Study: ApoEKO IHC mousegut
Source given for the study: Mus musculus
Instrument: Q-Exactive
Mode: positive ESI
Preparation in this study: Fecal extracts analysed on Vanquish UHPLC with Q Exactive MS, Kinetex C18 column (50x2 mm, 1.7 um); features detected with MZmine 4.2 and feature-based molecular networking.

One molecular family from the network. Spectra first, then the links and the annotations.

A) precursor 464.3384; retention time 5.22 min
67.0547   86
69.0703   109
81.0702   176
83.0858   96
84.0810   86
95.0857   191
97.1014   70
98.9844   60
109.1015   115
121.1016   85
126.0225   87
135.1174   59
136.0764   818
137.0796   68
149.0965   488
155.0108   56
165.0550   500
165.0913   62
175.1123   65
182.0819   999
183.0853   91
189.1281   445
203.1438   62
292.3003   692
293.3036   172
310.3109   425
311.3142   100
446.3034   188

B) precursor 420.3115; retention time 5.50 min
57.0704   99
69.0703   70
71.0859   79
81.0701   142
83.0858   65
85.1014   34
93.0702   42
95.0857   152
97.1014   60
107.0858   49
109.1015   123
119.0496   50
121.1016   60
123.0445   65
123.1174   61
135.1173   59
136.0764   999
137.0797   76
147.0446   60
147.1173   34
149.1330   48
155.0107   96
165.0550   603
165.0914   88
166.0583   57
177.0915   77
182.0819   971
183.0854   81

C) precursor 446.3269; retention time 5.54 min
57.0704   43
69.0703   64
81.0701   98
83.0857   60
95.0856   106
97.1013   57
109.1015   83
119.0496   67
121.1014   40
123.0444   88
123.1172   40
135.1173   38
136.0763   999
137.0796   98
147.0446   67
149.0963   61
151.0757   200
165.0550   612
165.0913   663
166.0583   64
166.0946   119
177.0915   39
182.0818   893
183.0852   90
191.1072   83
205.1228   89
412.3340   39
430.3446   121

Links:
B to C: +26.0154, +C2H2
B to A: +44.0270, +C2H4O

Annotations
B: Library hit: Tyr-C16:0; C25H41NO4; [M+H]+; CCCCCCCCCCCCCCCC(=O)NC(Cc1ccc(O)cc1)C(=O)O. Branching and double-bond position are not determined by this spectrum.
C: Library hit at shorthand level: FA 18:1 amide of tyrosine | C27H43NO4 | [M+H]+. The chain is known only by its carbons and double bonds. Belongs to N-acyl amide.
A: Ion C27H46NO5+, likely [M+H]+ of C27H45NO5; structure open. Likely class: Carboxylic acids and derivatives.
